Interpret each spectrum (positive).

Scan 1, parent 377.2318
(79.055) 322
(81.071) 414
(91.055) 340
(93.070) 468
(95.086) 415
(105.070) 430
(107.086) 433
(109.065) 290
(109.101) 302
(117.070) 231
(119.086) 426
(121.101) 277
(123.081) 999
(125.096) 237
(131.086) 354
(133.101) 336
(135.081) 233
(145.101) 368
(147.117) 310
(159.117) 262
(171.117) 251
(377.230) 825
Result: Unassigned. tR 9.0 min.

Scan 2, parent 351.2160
(81.034) 210
(81.070) 260 = C6H9+
(93.070) 350 = C7H9+
(95.086) 274 = C7H11+
(105.070) 292 = C8H9+
(107.086) 331 = C8H11+
(109.065) 497 = C7H9O+
(109.101) 195 = C8H13+
(119.086) 235 = C9H11+
(121.101) 249
(123.081) 999
(127.075) 362 = C7H11O2+
(131.086) 238
(133.101) 240
(145.101) 335
(147.117) 208 = C11H15+
(149.096) 225 = C10H13O+
(163.112) 269 = C11H15O+
(209.117) 519 = C12H17O3+
(261.148) 205
(333.206) 343 = C20H29O4+ (loss of H2O)
(351.214) 820 = precursor
Result: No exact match. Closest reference: FA 18:2;O3 ([M+H-2H2O]+ 293.2111), shifted by +58.0055 (+C2H2O2). That gives C20H31O5+. The scaffold is a hypothesis. tR 9.1 min.

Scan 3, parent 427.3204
(81.070) 718 = C6H9+
(91.055) 368 = C7H7+
(93.070) 859 = C7H9+
(95.086) 902 = C7H11+
(105.070) 734 = C8H9+
(107.086) 999 = C8H11+
(109.065) 450 = C7H9O+
(109.101) 784 = C8H13+
(119.086) 815 = C9H11+
(121.101) 674
(123.081) 365
(125.096) 536 = C8H13O+
(131.086) 526
(133.101) 922
(135.117) 395 = C10H15+
(145.101) 677
(147.117) 704 = C11H15+
(149.096) 504 = C10H13O+
(157.101) 487 = C12H13+
(159.117) 599 = C12H15+
(171.117) 408 = C13H15+
(173.132) 593 = C13H17+
Result: Ion formula C28H43O3+; adduct and structure open. Confidence 1.00. tR 9.2 min.

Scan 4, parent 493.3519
(79.055) 475 = C6H7+
(81.034) 347
(81.070) 729 = C6H9+
(91.055) 467 = C7H7+
(93.070) 512 = C7H9+
(95.050) 304 = C6H7O+
(95.086) 999 = C7H11+
(105.070) 497 = C8H9+
(107.049) 539
(107.086) 536 = C8H11+
(109.102) 368 = C8H13+
(117.070) 295 = C9H9+
(119.086) 517 = C9H11+
(121.101) 393
(131.086) 634
(133.101) 584
(137.133) 586 = C10H17+
(145.101) 573
(147.117) 462 = C11H15+
(157.101) 289 = C12H13+
(159.117) 428 = C12H15+
(171.117) 450 = C13H15+
Result: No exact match. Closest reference: Ergosta-7,24(28)-dien-6-one, 2,3,14,20,22-pentahydroxy-, (2beta,3beta,5beta,22R)-, C=C(CC(O)C(C)(O)C1CCC2(O)C3=CC(=O)C4CC(O)C(O)CC4(C)C3CCC12C)C(C)C ([M+H]+ 477.3211), shifted by +16.0313 (+CH4). So [M+H]+ of C29H48O6. The link is tentative. tR 9.2 min.

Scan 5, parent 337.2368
(79.055) 241 = C6H7+
(81.070) 347 = C6H9+
(91.055) 241 = C7H7+
(93.070) 345 = C7H9+
(95.086) 294 = C7H11+
(105.070) 242 = C8H9+
(107.086) 321 = C8H11+
(109.065) 300 = C7H9O+
(109.101) 216 = C8H13+
(119.086) 249 = C9H11+
(121.101) 228
(123.081) 283
(131.086) 260
(133.101) 232
(135.117) 286 = C10H15+
(145.101) 210
(149.096) 395 = C10H13O+
(151.112) 273 = C10H15O+
(159.117) 202 = C12H15+
(263.200) 489
(319.226) 999 = C20H31O3+ (loss of H2O)
(337.235) 442 = precursor
Result: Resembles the [M+H-2H2O]+ spectrum of FA 18:2;O3 (m/z 293.2111); the precursor differs by +C2H4O. That gives C20H33O4+. The link is tentative. tR 9.2 min.

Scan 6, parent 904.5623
(81.070) 81 = C6H9+
(93.070) 90 = C7H9+
(95.086) 93 = C7H11+
(99.045) 110 = C5H7O2+
(105.070) 107 = C8H9+
(107.086) 121 = C8H11+
(109.065) 89 = C7H9O+
(119.086) 91 = C9H11+
(121.101) 83
(123.081) 999
(127.076) 197 = C7H11O2+
(133.101) 87
(135.080) 96 = C9H11O+
(137.096) 82 = C9H13O+
(145.101) 123
(147.117) 86 = C11H15+
(149.096) 167 = C10H13O+
(159.117) 82 = C12H15+
(163.112) 122 = C11H15O+
(191.143) 77 = C13H19O+
(247.169) 85 = C16H23O2+
(369.242) 119 = C24H33O3+
Result: C46H82NO16+; most likely C46H78O16 as [M+NH4]+. No structure assigned. Confidence 0.94. tR 9.2 min.

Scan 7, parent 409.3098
(81.071) 564 = C6H9+
(91.055) 322 = C7H7+
(93.070) 637 = C7H9+
(95.086) 623 = C7H11+
(105.070) 605 = C8H9+
(107.086) 667 = C8H11+
(109.065) 294 = C7H9O+
(109.102) 496 = C8H13+
(119.086) 896 = C9H11+
(121.101) 502
(131.086) 463
(133.101) 999
(135.117) 285 = C10H15+
(143.086) 298 = C11H11+
(145.101) 553
(147.117) 721 = C11H15+
(157.101) 428 = C12H13+
(159.117) 507 = C12H15+
(171.117) 357 = C13H15+
(173.133) 521 = C13H17+
(185.132) 287 = C14H17+
(409.309) 334 = precursor
Result: Ion formula C28H41O2+; adduct and structure open. Confidence 0.99. tR 9.3 min.

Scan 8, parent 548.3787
(81.070) 25
(86.097) 37
(93.070) 23
(95.050) 26
(95.086) 29
(104.107) 999 = C5H14NO+
(105.070) 21
(107.086) 27
(132.102) 208 = C6H14NO2+
(145.101) 22
(548.380) 885 = precursor
Result: Formula C28H53NO9 ([M+H]+), rings plus double bonds: 3. No structure assigned. tR 9.3 min.

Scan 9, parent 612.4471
(81.070) 99 = C6H9+
(93.070) 105 = C7H9+
(95.050) 83 = C6H7O+
(95.086) 130 = C7H11+
(105.070) 75 = C8H9+
(107.086) 122 = C8H11+
(111.081) 106 = C7H11O+
(119.086) 71 = C9H11+
(121.101) 76
(123.081) 86
(133.101) 80
(145.101) 79
(147.117) 70 = C11H15+
(156.102) 238 = C8H14NO2+
(250.180) 89 = C15H24NO2+
(292.191) 97 = C17H26NO3+
(310.201) 190 = C17H28NO4+
(516.406) 71 = C32H54NO4+ (loss of C2H8O4)
(558.416) 249 = C34H56NO5+ (loss of 3 H2O)
(576.426) 430 = C34H58NO6+ (loss of 2 H2O)
(594.437) 612 = C34H60NO7+ (loss of H2O)
(612.448) 999 = precursor
Result: Ion formula C34H62NO8+; adduct and structure open. Confidence 0.99. tR 9.4 min.

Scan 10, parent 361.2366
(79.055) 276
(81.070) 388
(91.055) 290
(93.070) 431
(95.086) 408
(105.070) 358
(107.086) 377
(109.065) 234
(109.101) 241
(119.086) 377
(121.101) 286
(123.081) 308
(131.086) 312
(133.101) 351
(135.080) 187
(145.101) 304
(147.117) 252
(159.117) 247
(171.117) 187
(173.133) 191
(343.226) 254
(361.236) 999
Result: No annotation. tR 9.4 min.

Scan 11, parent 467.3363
(79.055) 667 = C6H7+
(81.070) 907 = C6H9+
(91.055) 618 = C7H7+
(93.070) 864 = C7H9+
(95.050) 273 = C6H7O+
(95.086) 953 = C7H11+
(105.070) 545 = C8H9+
(107.086) 592 = C8H11+
(109.101) 385 = C8H13+
(113.060) 237 = C6H9O2+
(117.070) 312 = C9H9+
(119.086) 621 = C9H11+
(121.101) 999
(123.081) 198
(131.086) 505
(133.101) 453
(135.117) 791 = C10H15+
(143.085) 210 = C11H11+
(145.101) 312
(147.117) 263 = C11H15+
(159.117) 208 = C12H15+
(161.132) 191 = C12H17+
Result: Best ion formula, uncertain: C27H47O6+. This ion alone may not settle the call. Confidence 0.90. tR 9.5 min.

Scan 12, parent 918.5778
(95.086) 111 = C7H11+
(99.045) 123 = C5H7O2+
(105.070) 143 = C8H9+
(107.049) 89 = C7H7O+
(107.086) 122 = C8H11+
(109.065) 88 = C7H9O+
(119.086) 95 = C9H11+
(121.065) 103 = C8H9O+
(121.101) 88
(123.081) 999
(127.075) 204 = C7H11O2+
(133.101) 93
(135.081) 98 = C9H11O+
(137.096) 92 = C9H13O+
(139.075) 84 = C8H11O2+
(145.101) 131
(147.117) 98 = C11H15+
(149.096) 152 = C10H13O+
(159.117) 94 = C12H15+
(163.112) 155 = C11H15O+
(247.169) 95 = C16H23O2+
(369.242) 109 = C24H33O3+
Result: C47H84NO16+; most likely C47H80O16 as [M+NH4]+. No structure assigned. Confidence 0.99. tR 9.5 min.

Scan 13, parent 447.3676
(79.055) 373 = C6H7+
(81.070) 971 = C6H9+
(83.086) 249 = C6H11+
(85.065) 662 = C5H9O+
(91.055) 288 = C7H7+
(93.070) 607 = C7H9+
(95.086) 999 = C7H11+
(97.065) 775 = C6H9O+
(107.086) 397 = C8H11+
(109.102) 558 = C8H13+
(111.081) 394 = C7H11O+
(115.076) 445 = C6H11O2+
(119.086) 250 = C9H11+
(121.101) 557
(123.117) 243 = C9H15+
(125.096) 262 = C8H13O+
(127.075) 327 = C7H11O2+
(129.091) 382 = C7H13O2+
(133.101) 270
(135.117) 434 = C10H15+
(357.315) 295 = C25H41O+ (loss of H10O5)
(375.326) 622 = C25H43O2+ (loss of H8O4)
Result: C25H51O6+; most likely C25H50O6 as [M+H]+. No structure assigned. Confidence 0.92. tR 9.5 min.

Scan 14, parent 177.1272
(79.055) 116 = C6H7+ (loss of C6H10O)
(81.070) 219 = C6H9+ (loss of C6H8O)
(91.055) 121 = C7H7+ (loss of C5H10O)
(93.070) 355 = C7H9+ (loss of C5H8O)
(95.050) 103 = C6H7O+ (loss of C6H10)
(95.086) 183 = C7H11+ (loss of C5H6O)
(105.070) 115 = C8H9+ (loss of C4H8O)
(107.086) 307 = C8H11+ (loss of C4H6O)
(109.065) 133 = C7H9O+ (loss of C5H8)
(117.070) 185 = C9H9+ (loss of C3H8O)
(119.086) 194 = C9H11+ (loss of C3H6O)
(121.065) 160 = C8H9O+ (loss of C4H8)
(121.101) 253
(131.086) 286
(133.101) 120
(135.081) 116 = C9H11O+ (loss of C3H6)
(135.117) 96 = C10H15+ (loss of C2H2O)
(144.093) 59 = C11H12+•
(149.096) 69 = C10H13O+ (loss of C2H4)
(149.133) 365 = C11H17+ (loss of CO)
(159.117) 554 = C12H15+ (loss of H2O)
(177.127) 999 = precursor
Result: Ion formula C12H17O+; adduct and structure open. Confidence 1.00. tR 9.5 min.

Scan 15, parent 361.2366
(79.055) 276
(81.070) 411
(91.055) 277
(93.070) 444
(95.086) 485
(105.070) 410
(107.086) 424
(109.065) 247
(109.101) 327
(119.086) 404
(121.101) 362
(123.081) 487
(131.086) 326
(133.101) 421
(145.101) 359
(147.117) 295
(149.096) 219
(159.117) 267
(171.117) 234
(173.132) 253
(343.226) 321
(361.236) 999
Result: No confident match or formula. tR 9.6 min.

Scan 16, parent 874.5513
(93.070) 97 = C7H9+
(95.086) 117 = C7H11+
(99.044) 107 = C5H7O2+
(105.070) 141 = C8H9+
(107.086) 130 = C8H11+
(109.102) 83 = C8H13+
(119.086) 93 = C9H11+
(121.065) 80 = C8H9O+
(121.101) 104
(123.081) 999
(127.076) 230 = C7H11O2+
(133.101) 101
(135.080) 117 = C9H11O+
(137.096) 91 = C9H13O+
(145.101) 141
(147.117) 107 = C11H15+
(149.096) 145 = C10H13O+
(159.117) 80 = C12H15+
(163.112) 142 = C11H15O+
(189.127) 80 = C13H17O+
(247.169) 97 = C16H23O2+
(369.242) 99 = C24H33O3+
Result: C45H80NO15+; most likely C45H76O15 as [M+NH4]+. No structure assigned. Confidence 0.97. tR 9.6 min.

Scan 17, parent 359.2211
(79.055) 471 = C6H7+
(81.070) 612 = C6H9+
(91.055) 481 = C7H7+
(93.070) 698 = C7H9+
(95.086) 580 = C7H11+
(105.070) 677 = C8H9+
(107.086) 668 = C8H11+
(109.065) 481 = C7H9O+
(109.101) 448
(119.086) 668 = C9H11+
(121.101) 393
(123.081) 999
(131.086) 582
(133.101) 599
(135.080) 354 = C9H11O+
(145.101) 610
(147.117) 525 = C11H15+
(149.096) 440 = C10H13O+
(157.101) 361 = C12H13+
(159.117) 430 = C12H15+
(173.132) 358
(359.219) 967 = precursor
Result: [M+H]+ of C22H30O4. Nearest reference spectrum Canrenoic acid, C12=CC(=O)CCC1(C)C1CCC3(C)C(CCC3(O)CCC(=O)O)C1C=C2; the fit is partial, so an isomer is as likely. tR 9.6 min.

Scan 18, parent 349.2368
(81.071) 360 = C6H9+
(91.055) 251 = C7H7+
(93.070) 377 = C7H9+
(95.086) 362 = C7H11+
(105.070) 525 = C8H9+
(107.086) 378 = C8H11+
(109.065) 358 = C7H9O+
(109.102) 400 = C8H13+
(111.081) 421 = C7H11O+
(119.086) 342 = C9H11+
(121.101) 274
(123.081) 999
(127.076) 609 = C7H11O2+
(131.086) 400
(133.101) 300
(145.101) 355
(147.117) 365 = C11H15+
(151.112) 236 = C10H15O+
(207.138) 329 = C13H19O2+
(219.138) 389 = C14H19O2+
(291.195) 331 = C18H27O3+ (loss of C3H6O)
(349.237) 235 = precursor
Result: Ion formula C21H33O4+; adduct and structure open. Confidence 1.00. tR 9.6 min.

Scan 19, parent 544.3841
(79.055) 101 = C6H7+
(81.070) 139 = C6H9+
(91.055) 136 = C7H7+
(93.070) 157 = C7H9+
(95.086) 261 = C7H11+
(97.065) 123 = C6H9O+
(105.070) 191 = C8H9+
(107.086) 127 = C8H11+
(109.101) 115 = C8H13+
(119.086) 393 = C9H11+
(121.101) 98
(123.081) 460
(133.101) 181
(137.096) 274 = C9H13O+
(141.091) 586 = C8H13O2+
(147.080) 220 = C10H11O+
(165.091) 438 = C10H13O2+
(183.102) 707 = C10H15O3+
(201.112) 999 = C10H17O4+
(207.101) 117 = C12H15O3+
(225.112) 198 = C12H17O4+
(243.122) 146 = C12H19O5+
Result: C29H54NO8+; most likely C29H50O8 as [M+NH4]+. No structure assigned. Confidence 0.91. tR 9.6 min.

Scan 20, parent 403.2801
(81.070) 81 = C6H9+
(83.086) 55 = C6H11+
(93.070) 57 = C7H9+
(95.086) 89 = C7H11+
(105.070) 46 = C8H9+
(106.050) 412 = C3H8NO3+
(107.086) 57 = C8H11+
(109.102) 83 = C8H13+
(116.034) 172 = C4H6NO3+
(121.101) 64
(135.117) 59 = C10H15+
(145.061) 999 = C5H9N2O3+
(149.133) 47 = C11H17+
(163.071) 71 = C5H11N2O4+
(187.072) 47 = C7H11N2O4+
(205.195) 51 = C15H25+
(223.206) 67 = C15H27O+
(252.232) 240 = C16H30NO+
(270.243) 277 = C16H32NO2+
(298.238) 330 = C17H32NO3+
(367.259) 149 = C20H35N2O4+ (loss of 2 H2O)
(385.270) 273 = C20H37N2O5+ (loss of H2O)
Result: C20H39N2O6+; most likely C20H38N2O6 as [M+H]+. No structure assigned. Confidence 0.98. tR 9.7 min.
Ranked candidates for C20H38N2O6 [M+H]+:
0.06 CCCCCCCCCCCCC(O)CC(=O)NCC(=O)NC(CO)C(=O)O (in silico)
0.05 CC(C)CCCCCCCCCC(O)CC(=O)NCC(=O)NC(CO)C(=O)O (in silico)
0.89 none of these

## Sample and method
Source given for the study: environmental samples
Mass spectrometer: Q Exactive
Material: seawater dissolved organic matter
Extract: PPL solid-phase extraction
Setting: sea foam
Method: positive mode
Dataset: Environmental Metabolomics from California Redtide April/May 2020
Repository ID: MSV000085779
